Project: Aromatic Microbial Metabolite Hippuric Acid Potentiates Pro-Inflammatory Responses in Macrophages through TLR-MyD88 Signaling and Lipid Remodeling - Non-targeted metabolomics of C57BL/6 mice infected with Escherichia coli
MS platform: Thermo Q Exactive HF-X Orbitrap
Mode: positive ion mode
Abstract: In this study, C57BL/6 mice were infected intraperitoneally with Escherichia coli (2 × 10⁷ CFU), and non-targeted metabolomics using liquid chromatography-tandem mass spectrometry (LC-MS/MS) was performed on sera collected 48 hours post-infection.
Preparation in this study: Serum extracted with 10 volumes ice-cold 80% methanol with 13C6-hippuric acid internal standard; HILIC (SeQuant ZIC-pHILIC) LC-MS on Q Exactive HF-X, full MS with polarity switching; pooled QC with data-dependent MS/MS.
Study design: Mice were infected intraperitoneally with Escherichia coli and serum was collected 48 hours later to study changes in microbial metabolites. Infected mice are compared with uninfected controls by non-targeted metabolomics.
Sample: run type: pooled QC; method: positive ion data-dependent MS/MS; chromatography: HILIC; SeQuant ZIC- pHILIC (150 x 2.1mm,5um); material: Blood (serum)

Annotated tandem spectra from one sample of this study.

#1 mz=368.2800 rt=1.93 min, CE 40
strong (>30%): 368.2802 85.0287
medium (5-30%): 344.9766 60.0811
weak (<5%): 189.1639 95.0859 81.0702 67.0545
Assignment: Fragments: 95.0859 C7H11+, 85.0287 C4H5O2+, 81.0702 C6H9+, 67.0545 C5H7+, 60.0811 C3H10N+. Ion formula C21H38NO4+; adduct and structure open. Likely class: Fatty Acyls. Confidence 1.00.

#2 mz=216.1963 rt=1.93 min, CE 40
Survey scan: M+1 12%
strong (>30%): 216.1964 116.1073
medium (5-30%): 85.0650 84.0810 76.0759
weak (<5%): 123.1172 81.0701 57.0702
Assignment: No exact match. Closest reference: 4-Hydroxy-1-(2-hydroxyethyl)-2,2,6,6-tetramethylpiperidine, CC1(C)CC(O)CC(C)(C)N1CCO ([M+H]+ 202.1802), shifted by +14.0157 (+CH2). So [M+H]+ of C12H25NO2. Reads as one more CH2 (methylated form or homolog). The link is tentative.

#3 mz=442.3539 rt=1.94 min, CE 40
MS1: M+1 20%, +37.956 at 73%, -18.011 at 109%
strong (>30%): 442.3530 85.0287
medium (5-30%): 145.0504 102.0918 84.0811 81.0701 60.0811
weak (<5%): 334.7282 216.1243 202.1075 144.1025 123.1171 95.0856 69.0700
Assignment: Lipid: CAR 18:1;O (C25H47NO5, [M+H]+). The places of the oxygens and of any double bond are not determined.

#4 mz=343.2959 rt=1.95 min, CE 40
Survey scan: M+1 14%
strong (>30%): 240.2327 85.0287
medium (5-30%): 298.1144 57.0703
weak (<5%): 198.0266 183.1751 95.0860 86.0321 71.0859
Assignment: Formula C19H38N2O3, ion [M+H]+. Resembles Lauramidopropyl betaine (CCCCCCCCCCCC(=O)NCCC[N+](C)(C)CC(=O)[O-]) but not peak for peak; possibly an isomer. The spectrum does not place double bonds or branches. Class: Organic acids and derivatives > Carboxylic acids and derivatives.

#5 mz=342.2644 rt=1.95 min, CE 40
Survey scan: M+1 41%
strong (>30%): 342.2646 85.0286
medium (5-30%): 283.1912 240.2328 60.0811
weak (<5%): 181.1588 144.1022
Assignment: [M+H]+ of CAR 12:1, C19H35NO4 (rule-based lipid annotation).

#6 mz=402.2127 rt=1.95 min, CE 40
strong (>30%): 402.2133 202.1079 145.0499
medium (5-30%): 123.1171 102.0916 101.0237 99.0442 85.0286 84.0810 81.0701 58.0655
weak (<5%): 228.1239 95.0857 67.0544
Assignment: Likely formula C19H31NO8 ([M+H]+, ion C19H32NO8+). Likely class: Carboxylic acids and derivatives. Confidence 0.95.
Possible structures for C19H31NO8 [M+H]+ (probability): CC1(C)CC(OC(=O)CCC(=O)O)CC(C)(C)N1CCOC(=O)CCC(=O)O (in silico): 0.22; not listed: 0.78

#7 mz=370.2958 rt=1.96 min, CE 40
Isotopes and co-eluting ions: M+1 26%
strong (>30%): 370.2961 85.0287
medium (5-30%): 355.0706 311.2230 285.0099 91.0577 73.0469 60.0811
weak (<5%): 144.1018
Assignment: Fragments are those of a acylcarnitine. Mass fits CAR 14:1, C21H39NO4, as [M+H]+.

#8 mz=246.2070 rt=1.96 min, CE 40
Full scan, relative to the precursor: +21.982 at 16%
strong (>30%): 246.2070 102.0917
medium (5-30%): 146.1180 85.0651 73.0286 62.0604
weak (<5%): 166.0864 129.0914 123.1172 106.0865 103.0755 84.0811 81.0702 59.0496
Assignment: Fragment formulas: 102.0917 C5H12NO+, 73.0286 C3H5O2+, 62.0604 C2H8NO+. Ion formula C13H28NO3+; adduct and structure open. Confidence 0.98.

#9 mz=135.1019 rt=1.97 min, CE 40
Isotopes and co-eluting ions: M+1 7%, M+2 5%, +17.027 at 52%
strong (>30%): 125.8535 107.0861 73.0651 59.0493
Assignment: Ion formula C6H15O3+; adduct and structure open. Confidence 1.00.
Possible structures for C6H14O3 [M+H]+ (probability): Diglyme, COCCOCCOC: 0.30; 1,2,6-Hexanetriol, OCCCCC(O)CO: 0.19; poly(propylene glycol) macromolecule, CC(O)COC(C)CO: 0.07; not listed: 0.44

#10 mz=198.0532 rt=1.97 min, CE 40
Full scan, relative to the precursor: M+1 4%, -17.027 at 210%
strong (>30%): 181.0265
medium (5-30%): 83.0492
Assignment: Peaks explained: 181.0265 C5H10O5P+, 83.0492 C5H7O+. Ion formula C5H13NO5P+; adduct and structure open. Confidence 0.99.
Possible structures for C5H9O5P [M+NH4]+ (probability): O=P12OCC(CO)(CO1)CO2: 0.22; not listed: 0.78

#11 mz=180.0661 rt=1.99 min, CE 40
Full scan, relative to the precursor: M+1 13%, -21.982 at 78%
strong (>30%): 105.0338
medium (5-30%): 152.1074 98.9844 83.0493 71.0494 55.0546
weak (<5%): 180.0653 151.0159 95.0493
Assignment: Ion formula C9H10NO3+; adduct and structure open. Likely class: Benzene and substituted derivatives. Confidence 0.99.

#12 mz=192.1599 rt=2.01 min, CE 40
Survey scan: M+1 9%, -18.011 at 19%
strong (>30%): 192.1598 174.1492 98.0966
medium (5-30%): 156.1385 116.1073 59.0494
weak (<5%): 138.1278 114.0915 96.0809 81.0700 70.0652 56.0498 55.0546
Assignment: Losses: H2O (water) to 174.1492, H4O2 (two waters) to 156.1385. Triisopropanolamine, C9H21NO3, [M+H]+, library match (level 2). SMILES CC(O)CN(CC(C)O)CC(C)O

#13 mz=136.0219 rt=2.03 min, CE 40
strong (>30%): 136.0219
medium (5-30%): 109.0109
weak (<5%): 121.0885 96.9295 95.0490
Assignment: Ion formula C7H6NS+; adduct and structure open. Confidence 0.99.

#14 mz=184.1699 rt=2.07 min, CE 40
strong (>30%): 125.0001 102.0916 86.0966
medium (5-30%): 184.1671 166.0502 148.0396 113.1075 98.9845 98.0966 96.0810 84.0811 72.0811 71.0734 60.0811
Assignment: Ion formula C11H22NO+; adduct and structure open. Confidence 0.94.

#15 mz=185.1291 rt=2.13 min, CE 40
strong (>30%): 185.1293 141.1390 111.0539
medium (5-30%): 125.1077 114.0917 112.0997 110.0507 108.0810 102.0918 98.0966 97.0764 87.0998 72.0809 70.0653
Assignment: Main product ions: 141.1390 C8H17N2+, 125.1077 C7H13N2+, 114.0917 C6H12NO+, 108.0810 C7H10N+, 97.0764 C5H9N2+, 72.0809 C4H10N+. Ion formula C9H17N2O2+; adduct and structure open. Confidence 0.95.

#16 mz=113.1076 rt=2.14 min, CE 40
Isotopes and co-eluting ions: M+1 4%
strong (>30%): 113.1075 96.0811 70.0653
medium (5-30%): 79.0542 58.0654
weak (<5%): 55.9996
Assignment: Peaks explained: 96.0811 C6H10N+, 70.0653 C4H8N+, 58.0654 C3H8N+. Ion formula C6H13N2+; adduct and structure open. Confidence 1.00.

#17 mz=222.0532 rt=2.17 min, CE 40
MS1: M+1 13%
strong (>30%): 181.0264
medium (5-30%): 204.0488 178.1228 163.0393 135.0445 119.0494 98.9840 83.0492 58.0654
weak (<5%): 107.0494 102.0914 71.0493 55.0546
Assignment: Ion formula C7H13NO5P+; adduct and structure open. Another ion of the same compound would help confirm this. Confidence 0.92.

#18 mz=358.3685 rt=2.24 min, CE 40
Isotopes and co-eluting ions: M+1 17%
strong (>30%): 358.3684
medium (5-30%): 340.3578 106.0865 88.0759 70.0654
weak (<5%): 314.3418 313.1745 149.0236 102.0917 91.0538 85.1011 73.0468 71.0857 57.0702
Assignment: Ion formula C22H48NO2+; adduct and structure open. Confidence 1.00.

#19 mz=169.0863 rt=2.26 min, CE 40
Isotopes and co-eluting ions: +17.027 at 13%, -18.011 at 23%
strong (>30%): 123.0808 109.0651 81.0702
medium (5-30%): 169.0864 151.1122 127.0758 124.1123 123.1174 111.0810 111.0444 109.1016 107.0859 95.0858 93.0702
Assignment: Fragments: 123.0808 C8H11O+, 111.0444 C6H7O2+, 109.0651 C7H9O+, 107.0859 C8H11+, 93.0702 C7H9+, 81.0702 C6H9+. Ion formula C9H13O3+; adduct and structure open. Confidence 1.00.
Possible structures for C9H12O3 [M+H]+ (probability): 3-methyl-2-(3-oxobutyl)-2H-furan-5-one, CC(=O)CCC1OC(=O)C=C1C: 0.09; Epoxyoxophorone, CC1(C)CC(=O)C2OC2(C)C1=O: 0.04; 2-(3-oxobutyl)cyclopentane-1,3-dione, CC(=O)CCC1C(=O)CCC1=O: 0.03; CC(=O)CCC1=C(C)COC1=O (in silico): 0.03; not listed: 0.81

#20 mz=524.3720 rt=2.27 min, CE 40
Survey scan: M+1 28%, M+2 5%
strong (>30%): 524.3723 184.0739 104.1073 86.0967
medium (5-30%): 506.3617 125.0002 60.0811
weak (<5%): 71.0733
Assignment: Level 3: LPC 18:0 | C26H54NO7P | [M+H]+.

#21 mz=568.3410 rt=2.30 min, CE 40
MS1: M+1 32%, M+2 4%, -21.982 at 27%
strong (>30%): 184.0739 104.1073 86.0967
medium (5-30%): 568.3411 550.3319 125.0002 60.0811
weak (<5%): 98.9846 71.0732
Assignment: LPC 22:6, C30H50NO7P, [M+H]+; lysophosphatidylcholine by its class-specific fragments.

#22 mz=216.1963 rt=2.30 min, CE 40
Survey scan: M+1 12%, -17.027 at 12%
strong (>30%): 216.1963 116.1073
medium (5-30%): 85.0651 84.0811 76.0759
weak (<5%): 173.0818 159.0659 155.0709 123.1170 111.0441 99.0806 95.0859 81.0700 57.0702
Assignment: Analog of 4-Hydroxy-1-(2-hydroxyethyl)-2,2,6,6-tetramethylpiperidine (CC1(C)CC(O)CC(C)(C)N1CCO); mass difference +14.0157, +CH2. Formula C12H25NO2, [M+H]+. Probably one more CH2 (methylated form or homolog); the site is not known. Treat the relationship as a lead only.

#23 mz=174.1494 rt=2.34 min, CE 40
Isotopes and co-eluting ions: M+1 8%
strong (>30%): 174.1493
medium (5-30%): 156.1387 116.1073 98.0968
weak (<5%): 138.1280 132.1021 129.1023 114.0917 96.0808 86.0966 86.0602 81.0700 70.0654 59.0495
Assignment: Ion formula C9H20NO2+; adduct and structure open. Confidence 1.00.

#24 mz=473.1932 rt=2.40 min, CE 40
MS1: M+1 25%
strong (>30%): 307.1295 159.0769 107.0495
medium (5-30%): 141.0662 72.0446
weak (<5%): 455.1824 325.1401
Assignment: Assigned ions: 307.1295 C15H19N2O5+, 159.0769 C6H11N2O3+, 107.0495 C7H7O+. Tentative composition C24H29N2O8+. Confidence 0.82.

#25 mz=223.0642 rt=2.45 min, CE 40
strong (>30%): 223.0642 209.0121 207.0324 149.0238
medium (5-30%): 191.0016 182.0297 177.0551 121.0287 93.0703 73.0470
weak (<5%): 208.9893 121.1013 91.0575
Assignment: Not annotated.

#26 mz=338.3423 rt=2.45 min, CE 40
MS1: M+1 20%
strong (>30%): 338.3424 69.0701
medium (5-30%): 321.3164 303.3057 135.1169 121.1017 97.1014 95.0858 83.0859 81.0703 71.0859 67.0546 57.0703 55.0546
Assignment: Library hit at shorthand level: FA 22:1 amide | C22H43NO | [M+H]+. Double-bond position and branching are not determined. Class: fatty acid amide.

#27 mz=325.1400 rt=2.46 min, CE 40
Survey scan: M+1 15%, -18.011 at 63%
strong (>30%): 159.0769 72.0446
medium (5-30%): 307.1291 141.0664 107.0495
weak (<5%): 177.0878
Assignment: Fragments: 159.0769 C6H11N2O3+, 107.0495 C7H7O+, 72.0446 C3H6NO+. Tentative composition C15H21N2O6+. Confidence 0.85.

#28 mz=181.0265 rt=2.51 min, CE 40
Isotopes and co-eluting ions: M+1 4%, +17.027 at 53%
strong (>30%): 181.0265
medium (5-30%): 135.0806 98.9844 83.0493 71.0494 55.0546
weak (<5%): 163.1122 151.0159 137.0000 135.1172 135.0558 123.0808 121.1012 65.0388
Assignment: Ion formula C5H10O5P+; adduct and structure open. Confidence 0.96.
Possible structures for C5H9O5P [M+H]+ (probability): O=P12OCC(CO)(CO1)CO2: 0.31; O=P1(O)OCC2(COC2)CO1 (in silico): 0.06; not listed: 0.63

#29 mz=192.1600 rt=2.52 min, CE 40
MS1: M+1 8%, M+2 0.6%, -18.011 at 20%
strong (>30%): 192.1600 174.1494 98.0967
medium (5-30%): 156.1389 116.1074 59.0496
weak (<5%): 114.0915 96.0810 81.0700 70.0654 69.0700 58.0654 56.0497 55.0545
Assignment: Neutral losses: H2O (water) to 174.1494. Neutral formula C9H21NO3 ([M+H]+); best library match Triisopropanolamine, SMILES CC(O)CN(CC(C)O)CC(C)O.

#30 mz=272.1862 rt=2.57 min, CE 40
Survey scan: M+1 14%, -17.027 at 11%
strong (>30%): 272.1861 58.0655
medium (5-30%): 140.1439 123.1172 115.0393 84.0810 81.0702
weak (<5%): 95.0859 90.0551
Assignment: Ion formula C14H26NO4+; adduct and structure open. Likely class: Fatty Acyls. Confidence 1.00.

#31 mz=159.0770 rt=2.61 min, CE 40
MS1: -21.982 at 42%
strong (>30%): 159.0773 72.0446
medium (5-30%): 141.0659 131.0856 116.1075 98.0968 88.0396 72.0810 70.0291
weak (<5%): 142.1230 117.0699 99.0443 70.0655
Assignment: Ion formula C6H11N2O3+; adduct and structure open. Confidence 0.99.

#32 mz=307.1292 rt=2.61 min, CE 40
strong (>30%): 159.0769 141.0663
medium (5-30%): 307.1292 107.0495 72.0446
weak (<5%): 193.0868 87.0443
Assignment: Tentative composition C15H19N2O5+. Another ion of the same compound would help confirm this. Confidence 0.83.

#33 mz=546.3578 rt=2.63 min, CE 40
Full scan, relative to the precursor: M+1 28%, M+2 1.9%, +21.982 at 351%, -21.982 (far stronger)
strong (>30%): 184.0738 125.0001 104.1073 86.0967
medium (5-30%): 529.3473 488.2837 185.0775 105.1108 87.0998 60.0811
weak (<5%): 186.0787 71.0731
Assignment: Fragment formulas: 184.0738 C5H15NO4P+, 104.1073 C5H14NO+. lysophosphatidylcholine; LPC 20:3; C28H52NO7P; [M+H]+.
